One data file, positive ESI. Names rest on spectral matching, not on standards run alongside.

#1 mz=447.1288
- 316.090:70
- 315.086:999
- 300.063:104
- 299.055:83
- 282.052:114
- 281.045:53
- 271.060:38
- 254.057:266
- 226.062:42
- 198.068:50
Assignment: C22H23O10+; most likely C22H22O10 as [M+H]+. No structure assigned. Collision energy 27.5.
Peak formulas, by exact mass: 254.057 C15H10O4+•; 281.045 C16H9O5+; 282.052 C16H10O5+•; 299.055 C16H11O6+; 300.063 C16H12O6+•; 315.086 C17H15O6+

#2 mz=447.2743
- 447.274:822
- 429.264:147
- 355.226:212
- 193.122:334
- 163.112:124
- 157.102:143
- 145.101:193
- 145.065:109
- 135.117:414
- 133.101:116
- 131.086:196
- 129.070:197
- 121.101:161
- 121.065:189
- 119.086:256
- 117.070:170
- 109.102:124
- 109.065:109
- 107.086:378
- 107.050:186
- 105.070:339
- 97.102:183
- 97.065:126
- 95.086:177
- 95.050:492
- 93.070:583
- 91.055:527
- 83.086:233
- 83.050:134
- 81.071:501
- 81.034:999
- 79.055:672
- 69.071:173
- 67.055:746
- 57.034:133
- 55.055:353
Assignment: Ion formula C26H39O6+; adduct and structure open. Collision energy 27.5.
Peak formulas, by exact mass: 55.055 C4H7+; 57.034 C3H5O+; 67.055 C5H7+; 69.071 C5H9+; 79.055 C6H7+; 81.034 C5H5O+; 81.071 C6H9+; 83.050 C5H7O+; 83.086 C6H11+; 91.055 C7H7+; 93.070 C7H9+; 95.050 C6H7O+; 95.086 C7H11+; 97.065 C6H9O+; 97.102 C7H13+; 105.070 C8H9+; 107.050 C7H7O+; 107.086 C8H11+; 109.065 C7H9O+; 109.102 C8H13+; 117.070 C9H9+; 119.086 C9H11+; 121.065 C8H9O+; 121.101 C9H13+; 129.070 C10H9+; 131.086 C10H11+; 133.101 C10H13+; 135.117 C10H15+; 145.065 C10H9O+; 145.101 C11H13+; 157.102 C12H13+; 163.112 C11H15O+; 193.122 C12H17O2+; 355.226 C23H31O3+ (C3H8O3 lost); 429.264 C26H37O5+ (H2O lost); 447.274 precursor

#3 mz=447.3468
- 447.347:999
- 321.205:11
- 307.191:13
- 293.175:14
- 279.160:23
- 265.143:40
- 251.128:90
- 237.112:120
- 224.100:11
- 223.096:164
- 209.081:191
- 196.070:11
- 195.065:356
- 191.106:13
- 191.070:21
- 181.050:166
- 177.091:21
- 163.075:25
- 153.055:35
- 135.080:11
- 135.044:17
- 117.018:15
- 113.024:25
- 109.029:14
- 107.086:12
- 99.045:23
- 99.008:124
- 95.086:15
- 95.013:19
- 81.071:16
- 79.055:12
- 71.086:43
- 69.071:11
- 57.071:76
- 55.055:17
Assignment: Ion formula C28H47O4+; adduct and structure open. Collision energy 27.5.
Candidates for C28H46O4 [M+H]+, with the chance of each: CCCCCCCCCCCCCCCCCC1CC(=O)c2c(O)c(C)c(O)c(C)c2O1: 7%; CCCCC=CCCCCCCCCCCCCCCCC1=C(O)C(=O)C(C)=C(O)C1=O: 3%; CCCCC=CCCCCCCCCCCCCCCCCC1=C(O)C(=O)C=C(O)C1=O (in silico): 3%; other: 87%
Peak formulas, by exact mass: 55.055 C4H7+; 57.071 C4H9+; 71.086 C5H11+; 81.071 C6H9+; 95.013 C5H3O2+; 95.086 C7H11+; 99.008 C4H3O3+; 99.045 C5H7O2+; 113.024 C5H5O3+; 117.018 C4H5O4+; 135.044 C8H7O2+; 153.055 C8H9O3+; 163.075 C10H11O2+; 177.091 C11H13O2+; 181.050 C9H9O4+; 191.070 C11H11O3+; 195.065 C10H11O4+; 209.081 C11H13O4+; 223.096 C12H15O4+; 237.112 C13H17O4+; 251.128 C14H19O4+; 265.143 C15H21O4+; 279.160 C16H23O4+; 447.347 precursor

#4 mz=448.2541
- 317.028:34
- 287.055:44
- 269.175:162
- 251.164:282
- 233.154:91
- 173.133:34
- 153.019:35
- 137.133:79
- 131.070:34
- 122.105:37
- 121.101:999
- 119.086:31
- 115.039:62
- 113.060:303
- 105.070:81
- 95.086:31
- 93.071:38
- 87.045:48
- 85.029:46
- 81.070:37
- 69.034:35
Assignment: C21H38NO9+; most likely C21H34O9 as [M+NH4]+. No structure assigned. Collision energy 27.5.
Peak formulas, by exact mass: 85.029 C4H5O2+; 87.045 C4H7O2+; 105.070 C8H9+; 113.060 C6H9O2+; 115.039 C5H7O3+; 121.101 C9H13+; 137.133 C10H17+; 233.154 C15H21O2+; 251.164 C15H23O3+; 269.175 C15H25O4+

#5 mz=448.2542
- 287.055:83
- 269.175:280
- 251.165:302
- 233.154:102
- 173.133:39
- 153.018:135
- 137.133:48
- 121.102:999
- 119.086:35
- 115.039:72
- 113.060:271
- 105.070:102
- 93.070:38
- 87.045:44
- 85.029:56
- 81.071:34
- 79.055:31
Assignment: C21H38NO9+; most likely C21H34O9 as [M+NH4]+. No structure assigned. Collision energy 27.5.
Peak formulas, by exact mass: 85.029 C4H5O2+; 87.045 C4H7O2+; 105.070 C8H9+; 113.060 C6H9O2+; 115.039 C5H7O3+; 121.102 C9H13+; 137.133 C10H17+; 153.018 C7H5O4+; 233.154 C15H21O2+; 251.165 C15H23O3+; 269.175 C15H25O4+

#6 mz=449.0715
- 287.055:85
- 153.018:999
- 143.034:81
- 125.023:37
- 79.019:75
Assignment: Ion formula C20H17O12+; adduct and structure open. Likely class: Benzene and substituted derivatives. Collision energy 27.5.
Peak formulas, by exact mass: 79.019 C5H3O+; 143.034 C6H7O4+; 153.018 C7H5O4+; 287.055 C15H11O6+

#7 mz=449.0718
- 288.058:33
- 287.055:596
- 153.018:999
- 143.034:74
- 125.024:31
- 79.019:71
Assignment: Ion formula C20H17O12+; adduct and structure open. Likely class: Benzene and substituted derivatives. Collision energy 27.5.
Peak formulas, by exact mass: 79.019 C5H3O+; 143.034 C6H7O4+; 153.018 C7H5O4+; 287.055 C15H11O6+

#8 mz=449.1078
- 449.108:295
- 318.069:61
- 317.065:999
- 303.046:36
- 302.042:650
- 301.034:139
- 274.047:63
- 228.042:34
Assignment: Level 2: 5,7-dihydroxy-2-[4-hydroxy-3-[(2S,3R,4S,5R)-3,4,5-trihydroxyoxan-2-yl]oxyphenyl]-3-methoxychromen-4-one | C21H20O11 | [M+H]+ | COc1c(-c2ccc(O)c(OC3OCC(O)C(O)C3O)c2)oc2cc(O)cc(O)c2c1=O A positional isomer or stereoisomer could give the same spectrum. (Flavonoids). Collision energy 27.5.
Peak formulas, by exact mass: 301.034 C15H9O7+; 302.042 C15H10O7+•; 317.065 C16H13O7+; 449.108 precursor

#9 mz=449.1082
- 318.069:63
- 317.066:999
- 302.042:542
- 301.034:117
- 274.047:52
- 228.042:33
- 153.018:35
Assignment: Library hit: 5,7-dihydroxy-2-[4-hydroxy-3-[(2S,3R,4S,5R)-3,4,5-trihydroxyoxan-2-yl]oxyphenyl]-3-methoxychromen-4-one; C21H20O11; [M+H]+; COc1c(-c2ccc(O)c(OC3OCC(O)C(O)C3O)c2)oc2cc(O)cc(O)c2c1=O. A positional isomer or stereoisomer could give the same spectrum. Belongs to Flavonoids. Collision energy 27.5.
Peak formulas, by exact mass: 153.018 C7H5O4+; 301.034 C15H9O7+; 302.042 C15H10O7+•; 317.066 C16H13O7+

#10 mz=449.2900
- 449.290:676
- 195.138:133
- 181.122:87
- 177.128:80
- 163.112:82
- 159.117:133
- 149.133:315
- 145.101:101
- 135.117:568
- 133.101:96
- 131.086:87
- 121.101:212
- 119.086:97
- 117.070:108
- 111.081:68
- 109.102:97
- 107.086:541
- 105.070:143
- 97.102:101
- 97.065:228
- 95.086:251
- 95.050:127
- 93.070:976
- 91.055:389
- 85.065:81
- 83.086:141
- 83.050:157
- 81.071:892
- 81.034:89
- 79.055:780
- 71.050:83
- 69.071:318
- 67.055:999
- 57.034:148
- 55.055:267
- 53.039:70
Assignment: Ion formula C26H41O6+; adduct and structure open. Collision energy 27.5.
Peak formulas, by exact mass: 53.039 C4H5+; 55.055 C4H7+; 57.034 C3H5O+; 67.055 C5H7+; 69.071 C5H9+; 71.050 C4H7O+; 79.055 C6H7+; 81.034 C5H5O+; 81.071 C6H9+; 83.050 C5H7O+; 83.086 C6H11+; 85.065 C5H9O+; 91.055 C7H7+; 93.070 C7H9+; 95.050 C6H7O+; 95.086 C7H11+; 97.065 C6H9O+; 97.102 C7H13+; 105.070 C8H9+; 107.086 C8H11+; 109.102 C8H13+; 111.081 C7H11O+; 117.070 C9H9+; 119.086 C9H11+; 121.101 C9H13+; 131.086 C10H11+; 133.101 C10H13+; 135.117 C10H15+; 145.101 C11H13+; 149.133 C11H17+; 159.117 C12H15+; 163.112 C11H15O+; 177.128 C12H17O+; 181.122 C11H17O2+; 195.138 C12H19O2+; 449.290 precursor

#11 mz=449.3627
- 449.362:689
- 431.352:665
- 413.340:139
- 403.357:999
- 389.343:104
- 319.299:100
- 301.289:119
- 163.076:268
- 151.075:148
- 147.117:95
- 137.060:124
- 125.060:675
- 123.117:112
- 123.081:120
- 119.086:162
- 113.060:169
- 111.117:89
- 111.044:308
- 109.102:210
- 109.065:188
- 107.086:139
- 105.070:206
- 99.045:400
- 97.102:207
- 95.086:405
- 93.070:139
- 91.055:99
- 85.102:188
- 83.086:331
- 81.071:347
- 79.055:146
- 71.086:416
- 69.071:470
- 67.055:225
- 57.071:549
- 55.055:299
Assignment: Ion formula C28H49O4+; adduct and structure open. Collision energy 27.5.
Peak formulas, by exact mass: 55.055 C4H7+; 57.071 C4H9+; 67.055 C5H7+; 69.071 C5H9+; 71.086 C5H11+; 79.055 C6H7+; 81.071 C6H9+; 83.086 C6H11+; 85.102 C6H13+; 91.055 C7H7+; 93.070 C7H9+; 95.086 C7H11+; 97.102 C7H13+; 99.045 C5H7O2+; 105.070 C8H9+; 107.086 C8H11+; 109.065 C7H9O+; 109.102 C8H13+; 111.044 C6H7O2+; 111.117 C8H15+; 113.060 C6H9O2+; 119.086 C9H11+; 123.081 C8H11O+; 123.117 C9H15+; 125.060 C7H9O2+; 137.060 C8H9O2+; 147.117 C11H15+; 151.075 C9H11O2+; 163.076 C10H11O2+; 301.289 C22H37+; 319.299 C22H39O+; 389.343 C26H45O2+ (C2H4O2 lost); 403.357 C27H47O2+ (CH2O2 lost); 431.352 C28H47O3+ (H2O lost); 449.362 precursor

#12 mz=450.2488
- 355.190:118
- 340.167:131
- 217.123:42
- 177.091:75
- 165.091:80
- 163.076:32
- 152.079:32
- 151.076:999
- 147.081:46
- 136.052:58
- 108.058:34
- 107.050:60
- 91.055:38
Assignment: C24H36NO7+; most likely C24H32O7 as [M+NH4]+. No structure assigned. Collision energy 27.5.
Candidates for C24H32O7 [M+NH4]+, with the chance of each: COc1ccc(CC(CO)C(COC(C)=O)Cc2ccc(OC)c(OC)c2)cc1OC: 49%; other: 51%
Peak formulas, by exact mass: 107.050 C7H7O+; 147.081 C10H11O+; 151.076 C9H11O2+; 165.091 C10H13O2+; 177.091 C11H13O2+; 217.123 C14H17O2+; 340.167 C21H24O4+•; 355.190 C22H27O4+ (C2H9NO3 lost)

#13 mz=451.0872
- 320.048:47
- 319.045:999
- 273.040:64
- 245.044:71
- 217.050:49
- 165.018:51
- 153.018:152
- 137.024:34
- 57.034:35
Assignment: C20H18O12, seen as [M+H]+. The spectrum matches Myricetin-3-O-xyloside, O=c1c(OC2OCC(O)C(O)C2O)c(-c2cc(O)c(O)c(O)c2)oc2cc(O)cc(O)c12 (MSI level 2). Stereochemistry is not determined. Compound class: Phenylpropanoids and polyketides / Flavonoids. Collision energy 27.5.
Peak formulas, by exact mass: 137.024 C7H5O3+; 153.018 C7H5O4+; 165.018 C8H5O4+; 217.050 C12H9O4+; 245.044 C13H9O5+; 273.040 C14H9O6+; 319.045 C15H11O8+

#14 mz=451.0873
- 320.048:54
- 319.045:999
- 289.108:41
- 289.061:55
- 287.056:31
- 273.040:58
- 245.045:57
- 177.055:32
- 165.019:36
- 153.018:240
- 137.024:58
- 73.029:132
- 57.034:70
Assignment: Formula C20H18O12, ion [M+H]+. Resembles Myricetin-3-O-xyloside (O=c1c(OC2OCC(O)C(O)C2O)c(-c2cc(O)c(O)c(O)c2)oc2cc(O)cc(O)c12) but not peak for peak; possibly an isomer. Compound class: Phenylpropanoids and polyketides > Flavonoids. Collision energy 27.5.
Peak formulas, by exact mass: 73.029 C3H5O2+; 137.024 C7H5O3+; 153.018 C7H5O4+; 165.019 C8H5O4+; 245.045 C13H9O5+; 273.040 C14H9O6+; 319.045 C15H11O8+

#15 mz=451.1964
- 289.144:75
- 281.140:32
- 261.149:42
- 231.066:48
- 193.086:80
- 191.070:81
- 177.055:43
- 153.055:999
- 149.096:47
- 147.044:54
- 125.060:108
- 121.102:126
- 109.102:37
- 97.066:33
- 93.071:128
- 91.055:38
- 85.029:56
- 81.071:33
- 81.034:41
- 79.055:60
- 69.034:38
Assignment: Ion formula C23H31O9+; adduct and structure open. Collision energy 27.5.
Peak formulas, by exact mass: 79.055 C6H7+; 81.034 C5H5O+; 85.029 C4H5O2+; 93.071 C7H9+; 121.102 C9H13+; 125.060 C7H9O2+; 147.044 C9H7O2+; 149.096 C10H13O+; 153.055 C8H9O3+; 177.055 C10H9O3+; 191.070 C11H11O3+; 193.086 C11H13O3+; 231.066 C13H11O4+; 261.149 C16H21O3+; 289.144 C17H21O4+

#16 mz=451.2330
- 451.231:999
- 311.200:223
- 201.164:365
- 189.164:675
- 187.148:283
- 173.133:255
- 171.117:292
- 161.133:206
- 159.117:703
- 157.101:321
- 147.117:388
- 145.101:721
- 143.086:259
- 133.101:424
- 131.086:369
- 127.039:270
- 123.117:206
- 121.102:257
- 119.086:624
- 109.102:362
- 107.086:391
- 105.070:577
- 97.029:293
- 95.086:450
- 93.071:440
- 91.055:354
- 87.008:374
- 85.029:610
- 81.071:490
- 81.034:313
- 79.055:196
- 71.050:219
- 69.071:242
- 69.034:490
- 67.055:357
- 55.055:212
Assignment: Ion formula C24H35O8+; adduct and structure open. Collision energy 27.5.
Peak formulas, by exact mass: 55.055 C4H7+; 67.055 C5H7+; 69.034 C4H5O+; 69.071 C5H9+; 71.050 C4H7O+; 79.055 C6H7+; 81.034 C5H5O+; 81.071 C6H9+; 85.029 C4H5O2+; 87.008 C3H3O3+; 91.055 C7H7+; 93.071 C7H9+; 95.086 C7H11+; 97.029 C5H5O2+; 105.070 C8H9+; 107.086 C8H11+; 109.102 C8H13+; 119.086 C9H11+; 121.102 C9H13+; 123.117 C9H15+; 127.039 C6H7O3+; 131.086 C10H11+; 133.101 C10H13+; 143.086 C11H11+; 145.101 C11H13+; 147.117 C11H15+; 157.101 C12H13+; 159.117 C12H15+; 161.133 C12H17+; 171.117 C13H15+; 173.133 C13H17+; 187.148 C14H19+; 189.164 C14H21+; 201.164 C15H21+; 311.200 C21H27O2+; 451.231 precursor

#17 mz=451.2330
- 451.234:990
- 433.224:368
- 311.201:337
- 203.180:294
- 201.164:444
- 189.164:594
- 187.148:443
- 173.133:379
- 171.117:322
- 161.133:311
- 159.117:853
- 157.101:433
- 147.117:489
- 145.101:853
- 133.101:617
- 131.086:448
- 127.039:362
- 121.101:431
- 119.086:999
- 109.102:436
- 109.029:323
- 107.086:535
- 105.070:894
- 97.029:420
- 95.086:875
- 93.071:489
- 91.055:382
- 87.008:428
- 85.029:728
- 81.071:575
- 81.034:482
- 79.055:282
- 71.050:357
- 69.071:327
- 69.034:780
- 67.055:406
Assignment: Ion formula C24H35O8+; adduct and structure open. Collision energy 27.5.
Peak formulas, by exact mass: 67.055 C5H7+; 69.034 C4H5O+; 69.071 C5H9+; 71.050 C4H7O+; 79.055 C6H7+; 81.034 C5H5O+; 81.071 C6H9+; 85.029 C4H5O2+; 87.008 C3H3O3+; 91.055 C7H7+; 93.071 C7H9+; 95.086 C7H11+; 97.029 C5H5O2+; 105.070 C8H9+; 107.086 C8H11+; 109.029 C6H5O2+; 109.102 C8H13+; 119.086 C9H11+; 121.101 C9H13+; 127.039 C6H7O3+; 131.086 C10H11+; 133.101 C10H13+; 145.101 C11H13+; 147.117 C11H15+; 157.101 C12H13+; 159.117 C12H15+; 161.133 C12H17+; 171.117 C13H15+; 173.133 C13H17+; 187.148 C14H19+; 189.164 C14H21+; 201.164 C15H21+; 203.180 C15H23+; 311.201 C21H27O2+; 433.224 C24H33O7+ (H2O lost); 451.234 precursor

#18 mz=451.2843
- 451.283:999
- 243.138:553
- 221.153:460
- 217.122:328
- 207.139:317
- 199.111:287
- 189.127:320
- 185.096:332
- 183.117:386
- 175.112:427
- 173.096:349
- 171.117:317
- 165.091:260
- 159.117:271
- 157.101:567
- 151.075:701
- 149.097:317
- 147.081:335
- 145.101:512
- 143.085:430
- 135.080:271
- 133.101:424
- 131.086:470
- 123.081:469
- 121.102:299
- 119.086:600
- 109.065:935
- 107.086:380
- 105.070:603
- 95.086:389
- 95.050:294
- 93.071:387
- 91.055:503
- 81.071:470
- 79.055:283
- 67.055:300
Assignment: Tentative composition C29H39O4+. Collision energy 27.5.
Peak formulas, by exact mass: 67.055 C5H7+; 79.055 C6H7+; 81.071 C6H9+; 91.055 C7H7+; 93.071 C7H9+; 95.050 C6H7O+; 95.086 C7H11+; 105.070 C8H9+; 107.086 C8H11+; 109.065 C7H9O+; 119.086 C9H11+; 121.102 C9H13+; 123.081 C8H11O+; 131.086 C10H11+; 133.101 C10H13+; 135.080 C9H11O+; 143.085 C11H11+; 145.101 C11H13+; 147.081 C10H11O+; 149.097 C10H13O+; 151.075 C9H11O2+; 157.101 C12H13+; 159.117 C12H15+; 165.091 C10H13O2+; 171.117 C13H15+; 173.096 C12H13O+; 175.112 C12H15O+; 183.117 C14H15+; 185.096 C13H13O+; 189.127 C13H17O+; 199.111 C14H15O+; 207.139 C13H19O2+; 217.122 C14H17O2+; 221.153 C14H21O2+; 243.138 C16H19O2+; 451.283 precursor

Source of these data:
Organism listed for the study: Persicaria chinensis
Mass spectrometer: Q Exactive
Project: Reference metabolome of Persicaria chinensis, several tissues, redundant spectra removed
